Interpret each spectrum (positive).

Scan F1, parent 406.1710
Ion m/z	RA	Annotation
85.0291	0.057	C4H5O2+
107.0497	0.030
137.0599	0.028	C8H9O2+
149.0602	0.030
167.0704	1.000	C9H11O3+
177.0545	0.065
181.0854	0.044	C10H13O3+
209.0808	0.192	C11H13O4+ (C6H15NO6 lost)
227.0913	0.365	C11H15O5+ (C6H13NO5 lost)
259.1111	0.028
Call: Level 3: related to the [M+NH4]+ ion of 3-[4-methoxy-2-[(2S,3R,4S,5S,6R)-3,4,5-trihydroxy-6-(hydroxymethyl)oxan-2-yl]oxyphenyl]propanoic acid, COc1ccc(CCC(=O)O)c(OC2OC(CO)C(O)C(O)C2O)c1, with +CH2O (+30.0106 Da). That gives C17H24O10 ([M+NH4]+). Treat the relationship as a lead only. Collision energy 27.5.

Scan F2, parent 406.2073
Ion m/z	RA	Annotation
69.0343	0.343	C4H5O+
81.0342	0.221	C5H5O+
85.0291	1.000	C4H5O2+
87.0083	0.397	C3H3O3+
97.0290	0.289	C5H5O2+
105.0187	0.608	C3H5O4+
109.0288	0.314	C6H5O2+
127.0392	0.690	C6H7O3+
145.0496	0.388	C6H9O4+
231.0498	0.233	C9H11O7+ (C9H21NO2 lost)
Call: Ion C18H32NO9+, likely [M+NH4]+ of C18H28O9; structure open. Estimated probability 1.00. Collision energy 27.5.

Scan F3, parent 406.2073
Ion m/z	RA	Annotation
93.0705	0.253	C7H9+
105.0703	0.457	C8H9+
107.0859	0.582	C8H11+
121.1015	0.303	C9H13+
145.1013	0.309	C11H13+
163.1118	1.000	C11H15O+
181.1227	0.434	C11H17O2+
191.1066	0.732	C12H15O2+
209.1171	0.465	C12H17O3+ (C6H15NO6 lost)
227.1276	0.614	C12H19O4+ (C6H13NO5 lost)
Call: Level 3: related to the [M+NH4]+ ion of Deoxyloganic acid (Not validated), CC1CCC2C(C(=O)O)=COC(OC3OC(CO)C(O)C(O)C3O)C12, with +C2H4 (+28.0313 Da). Formula C18H28O9, [M+NH4]+. The link is tentative. Collision energy 27.5.

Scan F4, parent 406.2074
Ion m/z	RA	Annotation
85.0655	0.501	C5H9O+
107.0859	0.105	C8H11+
131.0857	0.290	C10H11+
145.1013	0.122	C11H13+
149.0962	0.291	C10H13O+
163.1118	0.111	C11H15O+
167.1067	0.176	C10H15O2+
191.1067	0.336	C12H15O2+
209.1173	0.428	C12H17O3+ (C6H15NO6 lost)
227.1278	1.000	C12H19O4+ (C6H13NO5 lost)
Call: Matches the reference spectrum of 12:4+3O fatty acyl hexoside. Formula C18H28O9, ion [M+NH4]+, structure O=C(O)CC1CCC(=O)C1CC=CCCOC1OC(CO)C(O)C(O)C1O. Stereochemistry is not determined. Compound class: Lipids and lipid-like molecules / Fatty Acyls. Collision energy 27.5.

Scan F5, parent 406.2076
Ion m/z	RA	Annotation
69.0344	0.089
85.0290	0.089
93.0705	0.114	C7H9+
105.0704	0.086	C8H9+
141.0548	0.110
145.1014	0.183	C11H13+
149.0960	0.080	C10H13O+
163.1119	0.171	C11H15O+
191.1067	0.691	C12H15O2+
209.1173	1.000	C12H17O3+ (C6H15NO6 lost)
Call: Level 3: related to the [M+NH4]+ ion of a known compound, CC1=C(COC2OC(CO)C(O)C(O)C2O)C(C(CO)C(=O)O)CC1, with +C2H2 (+26.0157 Da). Likely C18H28O9, observed as [M+NH4]+. The formula is firmer than the structure. Collision energy 27.5.

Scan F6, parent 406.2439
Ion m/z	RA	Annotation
55.0551	0.117	C4H7+
83.0498	0.087	C5H7O+
83.0862	0.076	C6H11+
85.0291	0.060	C4H5O2+
95.0497	0.625	C6H7O+
99.0446	0.148	C5H7O2+
151.1118	0.128	C10H15O+
153.0909	0.205	C9H13O2+
167.1431	0.174	C11H19O+
209.1536	1.000	C13H21O2+ (C6H15NO6 lost)
Call: Ion C19H36NO8+, likely [M+NH4]+ of C19H32O8; structure open. Estimated probability 0.96. Collision energy 27.5.

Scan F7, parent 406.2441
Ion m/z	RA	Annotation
81.0706	0.178	C6H9+
95.0498	0.193	C6H7O+
109.0652	0.408	C7H9O+
121.1015	0.314	C9H13+
133.1014	0.564	C10H13+
147.1169	0.243	C11H15+
173.1329	0.326	C13H17+
191.1433	0.480	C13H19O+
209.1539	0.835	C13H21O2+ (C6H15NO6 lost)
227.1643	1.000	C13H23O3+ (C6H13NO5 lost)
Call: Ion C19H36NO8+, likely [M+NH4]+ of C19H32O8; structure open. Estimated probability 0.96. Collision energy 27.5.

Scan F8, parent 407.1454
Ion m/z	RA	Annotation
148.1122	0.248	C10H14N+
269.0922	0.338	C15H13N2O3+ (C4H10O5 lost)
279.0767	0.179	C16H11N2O3+ (C3H12O5 lost)
293.0927	0.163	C17H13N2O3+ (C2H10O5 lost)
297.0871	0.522	C16H13N2O4+ (C3H10O4 lost)
315.0974	0.242	C16H15N2O5+ (C3H8O3 lost)
333.1081	0.203	C16H17N2O6+ (C3H6O2 lost)
339.0980	0.283	C18H15N2O5+ (CH8O3 lost)
371.1233	0.172	C19H19N2O6+ (2 H2O lost)
389.1344	1.000	C19H21N2O7+ (H2O lost)
Call: Ion C19H23N2O8+, likely [M+H]+ of C19H22N2O8; structure open. Estimated probability 0.93. Collision energy 27.5.

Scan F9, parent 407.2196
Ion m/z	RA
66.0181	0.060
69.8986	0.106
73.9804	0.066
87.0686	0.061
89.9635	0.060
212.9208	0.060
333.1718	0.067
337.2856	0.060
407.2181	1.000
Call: Unassigned. Collision energy 27.5.

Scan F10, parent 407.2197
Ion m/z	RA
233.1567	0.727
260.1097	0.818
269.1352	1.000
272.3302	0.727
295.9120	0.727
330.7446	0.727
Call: Unassigned. Collision energy 27.5.

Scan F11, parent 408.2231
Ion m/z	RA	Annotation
69.0343	0.335	C4H5O+
81.0342	0.232	C5H5O+
85.0291	1.000	C4H5O2+
87.0083	0.391	C3H3O3+
97.0290	0.271	C5H5O2+
105.0187	0.574	C3H5O4+
109.0288	0.299	C6H5O2+
127.0392	0.659	C6H7O3+
145.0497	0.308	C6H9O4+
231.0501	0.220
Call: Ion C18H34NO9+, likely [M+NH4]+ of C18H30O9; structure open. Estimated probability 0.99. Collision energy 27.5.

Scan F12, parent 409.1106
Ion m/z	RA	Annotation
70.0659	0.005
86.0969	0.005
136.0761	0.006
163.0391	0.008	C9H7O3+
185.0420	0.083	C6H10NaO5+
246.0505	0.017	C11H11NaO5+•
247.0579	0.051	C11H12NaO5+ (C6H10O5 lost)
257.0450	0.008	C14H9O5+ (C3H13NaO5 lost)
365.1214	0.012	C16H22NaO8+ (CO2 lost)
409.1104	1.000	C17H22NaO10+ precursor
Call: Ion C17H22NaO10+, likely [M+Na]+ of C17H22O10; structure open. Likely class: Organooxygen compounds. Estimated probability 0.94. Collision energy 27.5.
Chance of each structure for C17H22O10 [M+Na]+: Sinapic acid O-glucoside, COc1cc(C=CC(=O)O)cc(OC)c1OC1OC(CO)C(O)C(O)C1O: 48%; Sinapoylhexoside, COc1cc(C=CC(=O)OC2OC(CO)C(O)C(O)C2O)cc(OC)c1O: 3%; other: 49%

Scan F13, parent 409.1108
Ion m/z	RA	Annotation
85.0289	0.005	C4H5O2+
105.0187	0.005	C3H5O4+
185.0425	0.017	C6H10NaO5+
246.0506	0.016	C11H11NaO5+•
247.0577	0.103	C11H12NaO5+ (C6H10O5 lost)
334.3436	0.005
365.1205	0.007	C16H22NaO8+ (CO2 lost)
409.1104	1.000	C17H22NaO10+ precursor
Call: Ion C17H22NaO10+, likely [M+Na]+ of C17H22O10; structure open. Likely class: Organooxygen compounds. Estimated probability 0.99. Collision energy 27.5.
Chance of each structure for C17H22O10 [M+Na]+: Sinapic acid O-glucoside, COc1cc(C=CC(=O)O)cc(OC)c1OC1OC(CO)C(O)C(O)C1O: 48%; Sinapoylhexoside, COc1cc(C=CC(=O)OC2OC(CO)C(O)C(O)C2O)cc(OC)c1O: 3%; other: 49%

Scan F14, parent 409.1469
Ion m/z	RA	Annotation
81.0705	0.008
85.0290	0.007
145.1221	0.007
185.0420	0.313	C6H10NaO5+
247.0941	0.320	C12H16NaO4+ (C6H10O5 lost)
248.0969	0.014
257.0436	0.015
263.9674	0.007
378.7091	0.007
409.1465	1.000	C18H26NaO9+ precursor
Call: Ion C18H26NaO9+, likely [M+Na]+ of C18H26O9; structure open. Estimated probability 0.99. Collision energy 27.5.

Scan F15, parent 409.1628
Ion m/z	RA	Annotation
69.0705	0.015	C5H9+
223.0938	0.031	C10H16NaO4+ (C12H10O2 lost)
247.0945	0.074	C12H16NaO4+ (C10H10O2 lost)
409.1604	1.000	C22H26NaO6+ precursor
Call: Composition C22H26NaO6+; not identified further. Estimated probability 0.91. Collision energy 27.5.

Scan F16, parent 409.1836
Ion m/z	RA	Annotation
107.0104	0.006	C4H4NaO2+
203.0527	0.005	C6H12NaO6+
247.1306	0.025	C13H20NaO3+ (C6H10O5 lost)
275.0704	0.010
409.1832	1.000	C19H30NaO8+ precursor
Call: Composition C19H30NaO8+; not identified further. Estimated probability 0.98. Collision energy 27.5.
Chance of each structure for C19H30O8 [M+Na]+: CC(=O)C=C(O)C1=C(C)CC(OC2OC(CO)C(O)C(O)C2O)CC1(C)C: 27%; CC1=C(O)C(=O)CC(C)(C)C1C=CC(C)OC1OC(CO)C(O)C(O)C1O: 8%; CC(=O)CCC1C(C)=CC(=O)CC1(C)COC1OC(CO)C(O)C(O)C1O: 4%; other: 61%

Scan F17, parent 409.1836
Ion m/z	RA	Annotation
185.0421	0.012
247.1305	1.000	C13H20NaO3+ (C6H10O5 lost)
248.1337	0.048
409.1832	0.596	C19H30NaO8+ precursor
Call: Composition C19H30NaO8+; not identified further. Estimated probability 0.98. Collision energy 27.5.

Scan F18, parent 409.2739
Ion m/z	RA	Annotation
91.0548	0.421	C7H7+
93.0704	0.603	C7H9+
95.0496	0.580	C6H7O+
105.0703	1.000	C8H9+
119.0857	0.710	C9H11+
145.1012	0.514	C11H13+
147.1167	0.423	C11H15+
165.0912	0.435	C10H13O2+
221.1535	0.988	C14H21O2+ (C13H16O lost)
409.2733	0.637	C27H37O3+ precursor
Call: Composition C27H37O3+; not identified further. Likely class: Prenol lipids. Estimated probability 0.99. Collision energy 27.5.

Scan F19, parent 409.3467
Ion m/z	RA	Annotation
81.0705	1.000	C6H9+
93.0704	0.834	C7H9+
95.0860	0.975	C7H11+
105.0702	0.660	C8H9+
107.0860	0.860	C8H11+
109.1015	0.551	C8H13+
119.0859	0.525	C9H11+
121.1014	0.612	C9H13+
149.1325	0.663	C11H17+
409.3466	0.669	C29H45O+ precursor
Call: Composition C29H45O+; not identified further. Estimated probability 1.00. Collision energy 27.5.

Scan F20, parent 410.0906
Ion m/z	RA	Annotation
111.0444	0.348	C6H7O2+
123.0443	0.653	C7H7O2+
127.0391	0.384	C6H7O3+
135.0442	1.000	C8H7O2+
139.0390	0.823	C7H7O3+
151.0390	0.389	C8H7O3+
163.0391	0.327	C9H7O3+
261.0758	0.128	C14H13O5+ (C4H7NO3S lost)
271.0597	0.234	C15H11O5+ (C3H9NO3S lost)
289.0705	0.471	C15H13O6+ (C3H7NO2S lost)
Call: Composition C18H20NO8S+; not identified further. Estimated probability 0.99. Collision energy 27.5.

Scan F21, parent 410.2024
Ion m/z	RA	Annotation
69.0344	0.078	C4H5O+
71.0499	0.106	C4H7O+
85.0291	0.194	C4H5O2+
87.0083	0.080	C3H3O3+
97.0290	0.081	C5H5O2+
105.0187	0.086	C3H5O4+
109.0288	0.067	C6H5O2+
127.0393	0.122	C6H7O3+
127.1120	0.257	C8H15O+
145.1224	1.000	C8H17O2+
Call: Ion C17H32NO10+, likely [M+NH4]+ of C17H28O10; structure open. Likely class: Saccharolipids. Estimated probability 0.99. Collision energy 27.5.
Chance of each structure for C17H28O10 [M+NH4]+: CCCCCC(=O)CCOC1OC(COC(=O)CC(=O)O)C(O)C(O)C1O (in silico): 21%; other: 79%

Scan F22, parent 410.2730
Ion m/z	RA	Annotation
55.0552	0.056	C4H7+
69.0708	0.050	C5H9+
81.0707	0.067	C6H9+
95.0861	0.049	C7H11+
110.0968	0.056	C7H12N+
125.0599	0.058	C7H9O2+
308.1678	0.060	C17H26NO2S+ (C6H14O lost)
326.1786	0.101	C17H28NO3S+ (C6H12 lost)
392.2622	0.246	C23H38NO2S+ (H2O lost)
410.2726	1.000	C23H40NO3S+ precursor
Call: Ion formula probably C23H40NO3S+. Estimated probability 0.72. Collision energy 27.5.

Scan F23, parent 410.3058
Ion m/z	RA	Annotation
81.0705	0.063	C6H9+
95.0497	0.076	C6H7O+
95.0861	0.059	C7H11+
105.0703	1.000	C8H9+
109.0652	0.103	C7H9O+
120.0812	0.072	C8H10N+
122.0967	0.469	C8H12N+
165.1275	0.336	C11H17O+
312.2316	0.104
410.3049	0.254	C27H40NO2+ precursor
Call: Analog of FA 18:4 amide of phenethylamine; mass difference +30.0106, +CH2O. Formula C27H39NO2, [M+H]+. Treat the relationship as a lead only. Collision energy 27.5.

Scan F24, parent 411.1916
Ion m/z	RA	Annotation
91.0548	0.072	C7H7+
119.0494	0.214	C8H7O+
147.0440	1.000	C9H7O2+
148.0474	0.029
218.1176	0.084	C13H16NO2+ (C10H11NO3 lost)
230.1175	0.074	C14H16NO2+ (C9H11NO3 lost)
247.1441	0.247	C14H19N2O2+ (C9H8O3 lost)
265.1547	0.081	C14H21N2O3+ (C9H6O2 lost)
393.1807	0.115	C23H25N2O4+ (H2O lost)
411.1937	0.024	C23H27N2O5+ precursor
Call: Ion C23H27N2O5+, likely [M+H]+ of C23H26N2O5; structure open. Likely class: Cinnamic acids and derivatives. Estimated probability 0.96. Collision energy 27.5.
Chance of each structure for C23H26N2O5 [M+H]+: O=C(C=Cc1ccc(O)cc1)NCCC(O)CCNC(=O)C=Cc1ccc(O)cc1 (in silico): 18%; other: 82%

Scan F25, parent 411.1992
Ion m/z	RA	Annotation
83.0499	0.014	C5H7O+
83.0861	0.005	C6H11+
147.0441	0.007	C9H7O2+
151.1120	0.010	C10H15O+
167.1431	0.024	C11H19O+
203.0531	0.007	C6H12NaO6+
209.1536	0.019	C13H21O2+
231.1359	0.014	C13H20NaO2+ (C6H12O6 lost)
249.1459	0.021	C13H22NaO3+ (C6H10O5 lost)
411.1989	1.000	C19H32NaO8+ precursor
Call: Ion C19H32NaO8+, likely [M+Na]+ of C19H32O8; structure open. Estimated probability 0.98. Collision energy 27.5.

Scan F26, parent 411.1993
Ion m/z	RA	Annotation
185.0423	0.058	C6H10NaO5+
249.1462	1.000	C13H22NaO3+ (C6H10O5 lost)
250.1502	0.040
411.1990	0.979	C19H32NaO8+ precursor
Call: Ion C19H32NaO8+, likely [M+Na]+ of C19H32O8; structure open. Estimated probability 0.99. Collision energy 27.5.

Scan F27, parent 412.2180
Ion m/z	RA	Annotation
69.0343	0.348	C4H5O+
73.0292	0.892	C3H5O2+
85.0291	1.000	C4H5O2+
97.0290	0.571	C5H5O2+
115.0394	0.239	C5H7O3+
127.0392	0.354	C6H7O3+
133.0498	0.363	C5H9O4+
145.0497	0.555	C6H9O4+
163.0605	0.229	C6H11O5+
184.0735	0.188	C9H12O4+•
Call: Composition C17H34NO10+; not identified further. Likely class: Fatty Acyls. Estimated probability 1.00. Collision energy 27.5.

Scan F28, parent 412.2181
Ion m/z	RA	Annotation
57.0343	0.126	C3H5O+
69.0707	0.097	C5H9+
71.0500	0.659	C4H7O+
73.0292	0.201	C3H5O2+
85.0291	1.000	C4H5O2+
97.0289	0.175	C5H5O2+
129.0546	0.278	C6H9O3+
145.0497	0.150	C6H9O4+
147.0657	0.187	C6H11O4+
271.1545	0.116	C14H23O5+ (C3H11NO5 lost)
Call: Ion C17H34NO10+, likely [M+NH4]+ of C17H30O10; structure open. Estimated probability 0.96. Collision energy 27.5.
Chance of each structure for C17H30O10 [M+NH4]+: C=C(C)CCOC1OC(COC2OC(C)C(O)C(O)C2O)C(O)C(O)C1O (in silico): 11%; C=CC(C)(C)OC1OC(COC2OC(C)C(O)C(O)C2O)C(O)C(O)C1O: 6%; C=C(C)CCOC1OC(CO)C(O)C(O)C1OC1OC(C)C(O)C(O)C1O (in silico): 4%; other: 79%

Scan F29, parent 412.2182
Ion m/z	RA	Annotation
57.0344	0.247	C3H5O+
69.0343	0.285	C4H5O+
73.0292	0.505	C3H5O2+
85.0291	1.000	C4H5O2+
97.0290	0.515	C5H5O2+
115.0394	0.306	C5H7O3+
127.0392	0.307	C6H7O3+
145.0497	0.566	C6H9O4+
163.0603	0.342	C6H11O5+
263.1486	0.137	C12H23O6+ (C5H11NO4 lost)
Call: 3-Hexenylvicianoside, CCC=CCCOC1OC(COC2OCC(O)C(O)C2O)C(O)C(O)C1O or a close isomer (C17H30O10, [M+NH4]+). Likely class: Fatty Acyls. Estimated probability 0.95. Collision energy 27.5.
Chance of each structure for C17H30O10 [M+NH4]+: 3-Hexenylvicianoside, CCC=CCCOC1OC(COC2OCC(O)C(O)C2O)C(O)C(O)C1O: 20%; other: 80%

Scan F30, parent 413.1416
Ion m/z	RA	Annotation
74.0607	0.018	C3H8NO+
85.0290	0.018	C4H5O2+
119.0352	0.026	C5H3N4+
120.0658	0.084	C4H10NO3+
136.0618	1.000	C5H6N5+ protonated adenine
162.0411	0.611	C6H4N5O+
250.1442	0.027
251.1476	0.049
281.0992	0.543	C10H13N6O4+ (C5H8O4 lost)
413.1385	0.021	C15H21N6O8+ precursor
Call: [M+H]+, C15H20N6O8, CC(O)C(NC(=O)Nc1ncnc2c1ncn2C1OC(CO)C(O)C1O)C(=O)O, N6-Threonylcarbamoyladenosine [level 2]. Compound class: Nucleosides, nucleotides, and analogues > Purine nucleosides. Collision energy 27.5.

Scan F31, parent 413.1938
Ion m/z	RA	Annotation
55.0552	0.006	C4H7+
67.0550	0.012	C5H7+
79.0547	0.006	C6H7+
81.0710	0.006	C6H9+
93.0705	0.006	C7H9+
95.0860	0.006	C7H11+
331.0835	0.006
381.1884	0.006
413.1935	1.000	C22H30NaO6+ precursor
Call: Composition C22H30NaO6+; not identified further. Estimated probability 0.92. Collision energy 27.5.

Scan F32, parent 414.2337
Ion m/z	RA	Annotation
57.0343	0.088	C3H5O+
71.0499	0.683	C4H7O+
83.0498	0.090	C5H7O+
85.0291	1.000	C4H5O2+
111.0443	0.058	C6H7O2+
127.0391	0.062	C6H7O3+
129.0548	0.469	C6H9O3+
145.0496	0.089	C6H9O4+
147.0652	0.260	C6H11O4+
164.0918	0.073	C6H14NO4+
Call: Ion C17H36NO10+, likely [M+NH4]+ of C17H32O10; structure open. Likely class: Fatty Acyls. Estimated probability 0.97. Collision energy 27.5.

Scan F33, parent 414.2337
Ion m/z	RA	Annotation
57.0343	0.088	C3H5O+
71.0499	0.683	C4H7O+
83.0498	0.090	C5H7O+
85.0291	1.000	C4H5O2+
111.0443	0.058	C6H7O2+
127.0391	0.062	C6H7O3+
129.0548	0.469	C6H9O3+
145.0496	0.089	C6H9O4+
147.0652	0.260	C6H11O4+
164.0918	0.073	C6H14NO4+
Call: Ion C17H36NO10+, likely [M+NH4]+ of C17H32O10; structure open. Likely class: Fatty Acyls. Estimated probability 0.97. Collision energy 27.5.

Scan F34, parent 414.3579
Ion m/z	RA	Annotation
55.0551	0.145	C4H7+
57.0709	0.112	C4H9+
69.0707	0.244	C5H9+
83.0862	0.221	C6H11+
97.1016	0.159	C7H13+
102.0555	0.123	C4H8NO2+
104.0711	1.000	C4H10NO2+
119.0859	0.311	C9H11+
293.2842	0.082	C20H37O+ (C4H11NO3 lost)
396.3463	0.123
Call: Composition C24H48NO4+; not identified further. Likely class: Carboxylic acids and derivatives. Estimated probability 1.00. Collision energy 27.5.

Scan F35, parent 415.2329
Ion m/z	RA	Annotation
95.0861	0.302	C7H11+
107.0859	0.207	C8H11+
109.1016	0.895	C8H13+
119.0859	0.331	C9H11+
133.1015	0.253	C10H13+
135.1170	0.871	C10H15+
137.0962	0.172	C9H13O+
175.1483	0.354	C13H19+
193.1588	0.572	C13H21O+
211.1693	1.000	C13H23O2+
Call: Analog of 3,5,5-Trimethyl-4-[3-(beta-D-glucopyranosyloxy)butyl]-2-cyclohexene-1-one (CC1=CC(=O)CC(C)(C)C1CCC(C)OC1OC(CO)C(O)C(O)C1O); mass difference +42.0106, +C2H2O. Ion C21H35O8+, neutral C21H34O8. The formula is firmer than the structure. Collision energy 27.5.

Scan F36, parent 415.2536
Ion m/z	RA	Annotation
73.0655	0.015
86.0971	0.015
87.0446	0.066	C4H7O2+
89.0602	1.000	C4H9O2+
90.0635	0.015
107.0707	0.020	C4H11O3+
131.0702	0.019	C6H11O3+
133.0860	0.560	C6H13O3+
177.1121	0.139	C8H17O4+
221.1377	0.018	C10H21O5+ (C8H18O5 lost)
Call: Level 3: C18H38O10 | [M+H]+ | Nonaethylene glycol or isomer | OCCOCCOCCOCCOCCOCCOCCOCCOCCO. Belongs to Organic oxygen compounds / Organooxygen compounds. Collision energy 27.5.

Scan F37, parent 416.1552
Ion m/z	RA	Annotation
72.0815	0.013
79.0549	0.030
86.0971	0.025
89.0603	0.039
103.0546	0.022
105.0703	0.265	C8H9+
133.0648	1.000	C9H9O+
134.0683	0.035
254.0808	0.030
289.1666	0.015
Call: Ion C18H26NO10+, likely [M+NH4]+ of C18H22O10; structure open. Estimated probability 0.74. Collision energy 27.5.
Chance of each structure for C18H22O10 [M+NH4]+: O=C(O)CC(=O)OCC1OC(OCC=Cc2ccc(O)cc2)C(O)C(O)C1O (in silico): 11%; other: 89%

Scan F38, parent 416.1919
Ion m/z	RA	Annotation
69.0343	0.465	C4H5O+
81.0342	0.631	C5H5O+
85.0290	0.561	C4H5O2+
108.0447	0.305
109.0288	0.596	C6H5O2+
127.0391	0.693	C6H7O3+
154.0624	0.363	C8H10O3+•
187.0602	0.501	C8H11O5+
195.1016	1.000	C11H15O3+
205.0705	0.368	C8H13O6+
Call: Composition C19H30NO9+; not identified further. Estimated probability 1.00. Collision energy 27.5.

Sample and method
Species named by the depositors: Sagittaria trifolia
Acquired on: Q Exactive
Dataset: Reference metabolome of Sagittaria trifolia, several tissues, redundant spectra removed
